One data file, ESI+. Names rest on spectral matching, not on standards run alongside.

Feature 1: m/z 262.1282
Big peaks (>30%): 85.029 [C4H5O2+],262.128 [C11H20NO6+ (precursor)]
Mid-size peaks (10-30%): 60.082 [C3H10N+],103.040 [C4H7O3+],203.055 [C8H11O6+]
Small peaks (<10%): 101.024 [C4H5O3+],144.102 [C7H14NO2+],145.106,185.045 [C8H9O5+]
Assignment: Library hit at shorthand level: CAR 4:1;O2 | C11H19NO6 | [M+H]+. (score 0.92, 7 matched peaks). Retention time: 13 s. CE 30.

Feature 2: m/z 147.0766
Big peaks (>30%): 84.045 [C4H6NO+],84.082,130.050 [C5H8NO3+]
Mid-size peaks (10-30%): 130.087
Small peaks (<10%): 101.072 [C4H9N2O+],102.056 [C4H8NO2+],147.077 [C5H11N2O3+ (precursor)]
Assignment: [M+H]+, C5H10N2O3, N=C(O)CCC(N)C(=O)O, Glutamine [level 2]. Belongs to Organic acids and derivatives > Carboxylic acids and derivatives. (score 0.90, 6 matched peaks). Retention time: 16 s. CE 30.

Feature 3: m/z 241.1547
Big peaks (>30%): 241.154 [C12H21N2O3+ (precursor)]
Small peaks (<10%): 58.066 [C3H8N+],84.082 [C5H10N+],128.107 [C7H14NO+],196.097 [C10H14NO3+]
Assignment: Ion formula C12H21N2O3+; adduct and structure open. Confidence 0.96. Retention time: 14 s. CE 30.

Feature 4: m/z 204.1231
Big peaks (>30%): 85.029 [C4H5O2+],204.123 [C9H18NO4+ (precursor)]
Mid-size peaks (10-30%): 60.082 [C3H10N+],145.050 [C6H9O4+]
Small peaks (<10%): 144.102 [C7H14NO2+]
Assignment: Ion formula C9H18NO4+; adduct and structure open. Confidence 1.00. Retention time: 14 s. CE 30.

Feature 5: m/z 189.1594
Big peaks (>30%): 60.082 [C3H10N+],84.082 [C5H10N+],130.086 [C6H12NO2+],189.160 [C9H21N2O2+ (precursor)]
Small peaks (<10%): 60.084
Assignment: Ion formula C9H21N2O2+; adduct and structure open. Confidence 1.00. Retention time: 21 s. CE 30.

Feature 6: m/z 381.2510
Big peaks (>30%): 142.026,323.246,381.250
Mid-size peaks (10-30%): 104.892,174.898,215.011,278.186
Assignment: Unassigned. Retention time: 32 s. CE 30.

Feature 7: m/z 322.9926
Big peaks (>30%): 109.029 [C6H5O2+],127.039 [C6H7O3+],207.006
Mid-size peaks (10-30%): 60.083,68.019,190.211,301.092
Assignment: Ion formula C6H13O11P2+; adduct and structure open. Likely class: Organooxygen compounds. Confidence 0.99. Retention time: 39 s. CE 30.
Structure candidates, most likely first: Fosfructose, O=P(O)(O)OCC1OC(O)(COP(=O)(O)O)C(O)C1O as [M+H-H2O]+: 0.30; 1,6-di-O-phosphono-fructose, O=C(COP(=O)(O)O)C(O)C(O)C(O)COP(=O)(O)O as [M+H-H2O]+: 0.06; Glucose-1,6-diphosphate, O=P(O)(O)OCC1OC(OP(=O)(O)O)C(O)C(O)C1O as [M+H-H2O]+: 0.04; O=P(O)(O)OCC1OC2(COP(=O)(O)O2)C(O)C1O as [M+H]+: 0.03; none of these: 0.57

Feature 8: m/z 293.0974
Big peaks (>30%): 132.066 [C5H10NO3+],160.060 [C6H10NO4+ (*CCN(CC(=O)O)CC(=O)O)]
Small peaks (<10%): 86.061 [C4H8NO+],88.040 [C3H6NO2+],114.055 [C5H8NO2+],293.097 [C10H17N2O8+ (precursor)]
Assignment: C10H16N2O8, seen as [M+H]+. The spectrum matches EDTA, O=C(O)CN(CCN(CC(=O)O)CC(=O)O)CC(=O)O (MSI level 2). Stereochemistry is not determined. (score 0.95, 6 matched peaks). Retention time: 12 s. CE 30.

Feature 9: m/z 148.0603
Big peaks (>30%): 84.045 [C4H6NO+],102.055 [C4H8NO2+],130.050 [C5H8NO3+]
Small peaks (<10%): 85.048,131.054,148.060 [C5H10NO4+ (precursor)]
Assignment: Level 2: glutamic acid | C5H9NO4 | [M+H]+ | NC(CCC(=O)O)C(=O)O A positional isomer or stereoisomer could give the same spectrum. Class: Carboxylic acids and derivatives. Retention time: 13 s. CE 30.

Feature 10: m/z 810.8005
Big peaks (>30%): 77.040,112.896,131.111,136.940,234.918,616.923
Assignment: Unassigned. Retention time: 22 s. CE 30.

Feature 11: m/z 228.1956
Big peaks (>30%): 81.071 [C6H9+],83.086 [C6H11+],95.086 [C7H11+],104.993,109.102 [C8H13+],175.148 [C13H19+]
Mid-size peaks (10-30%): 67.055 [C5H7+],69.071 [C5H9+],81.112,93.070 [C7H9+],94.044,95.091,97.102 [C7H13+],111.081 [C7H11O+],129.916,133.101 [C10H13+],147.117 [C11H15+],149.171,151.148,193.159 [C13H21O+]
Assignment: Ion formula C13H26NO2+; adduct and structure open. Confidence 1.00. Retention time: 21 s. CE 30.

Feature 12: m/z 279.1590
Big peaks (>30%): 149.023 [C8H5O3+]
Mid-size peaks (10-30%): 52.001,59.050 [C3H7O+],59.922,76.088,83.916
Assignment: Ion formula C16H23O4+; adduct and structure open. Likely class: Benzene and substituted derivatives. Confidence 0.97. Retention time: 3 s. CE 30.
Structure candidates for C16H22O4 [M+H]+, most likely first: Diisobutyl phthalate, CC(C)COC(=O)c1ccccc1C(=O)OCC(C)C: 0.15; Octyl hydrogen phthalate, CCCCCCCCOC(=O)c1ccccc1C(=O)O: 0.05; Dibutyl phthalate, CCCCOC(=O)c1ccccc1C(=O)OCCCC: 0.05; none of these: 0.75

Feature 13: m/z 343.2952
Big peaks (>30%): 240.232 [C15H30NO+]
Small peaks (<10%): 126.022,231.192,242.286 [C16H36N+],307.862
Assignment: Ion formula C19H39N2O3+; adduct and structure open. Confidence 0.96. Retention time: 31 s. CE 30.

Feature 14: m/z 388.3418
Big peaks (>30%): 129.055 [C6H9O3+],147.066 [C6H11O4+]
Mid-size peaks (10-30%): 101.060 [C5H9O2+],111.045 [C6H7O2+],124.919,176.155,234.255,331.875,335.166
Assignment: C22H46NO4+; most likely C22H42O4 as [M+NH4]+. No structure assigned. Likely class: Fatty Acyls. Confidence 0.93. Retention time: 33 s. CE 30.
Structure candidates for C22H42O4 [M+NH4]+, most likely first: Di(2-ethylhexyl) adipate, CCCCC(CC)COC(=O)CCCCC(=O)OCC(CC)CCCC: 0.30; Dioctyl adipate, CCCCCCCCOC(=O)CCCCC(=O)OCCCCCCCC: 0.24; dioctan-2-yl hexanedioate, CCCCCCC(C)OC(=O)CCCCC(=O)OC(C)CCCCCC: 0.06; 6-hexadecan-7-yloxy-6-oxohexanoic acid, CCCCCCCCCC(CCCCCC)OC(=O)CCCCC(=O)O: 0.06; 6-hexadecan-8-yloxy-6-oxohexanoic acid, CCCCCCCCC(CCCCCCC)OC(=O)CCCCC(=O)O: 0.03; none of these: 0.31

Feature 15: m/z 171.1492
Big peaks (>30%): 72.045 [C3H6NO+],89.072 [C3H9N2O+],171.149 [C9H19N2O+ (precursor)]
Small peaks (<10%): 55.055,81.974,83.086 [C6H11+],115.955
Assignment: C9H19N2O+; most likely C9H18N2O as [M+H]+. No structure assigned. Confidence 0.90. Retention time: 10 s. CE 30.
Structure candidates for C9H18N2O [M+H]+, most likely first: 3-Cyclohexyl-1,1-dimethylurea, CN(C)C(=O)NC1CCCCC1: 0.28; none of these: 0.72

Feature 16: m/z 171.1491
Big peaks (>30%): 72.045 [C3H6NO+],89.072 [C3H9N2O+],171.149 [C9H19N2O+ (precursor)]
Small peaks (<10%): 55.055 [C4H7+],83.086 [C6H11+],108.148,130.049
Assignment: C9H19N2O+; most likely C9H18N2O as [M+H]+. No structure assigned. Confidence 0.90. Retention time: 38 s. CE 30.
Structure candidates for C9H18N2O [M+H]+, most likely first: 3-Cyclohexyl-1,1-dimethylurea, CN(C)C(=O)NC1CCCCC1: 0.28; none of these: 0.72

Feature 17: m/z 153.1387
Big peaks (>30%): 153.139 [C9H17N2+ (precursor)]
Small peaks (<10%): 93.070 [C7H9+],97.077 [C5H9N2+],111.081,124.099
Assignment: Ion formula C9H17N2+; adduct and structure open. Confidence 0.96. Retention time: 10 s. CE 30.

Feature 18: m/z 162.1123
Big peaks (>30%): 162.112 [C7H16NO3+ (precursor)]
Mid-size peaks (10-30%): 60.082 [C3H10N+],103.039 [C4H7O3+]
Small peaks (<10%): 58.067,85.029 [C4H5O2+],102.092 [C5H12NO+]
Assignment: Ion formula C7H16NO3+; adduct and structure open. Confidence 1.00. Retention time: 13 s. CE 30.

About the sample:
Species: Homo sapiens
Acquired on: Thermo Q Exactive Orbitrap
Sample metadata: clinical group: maple syrup urine disease; method: reversed-phase C18, positive mode; extract: methanol; material: whole blood; sample source: Whole blood; disease state: MSUD
Dataset: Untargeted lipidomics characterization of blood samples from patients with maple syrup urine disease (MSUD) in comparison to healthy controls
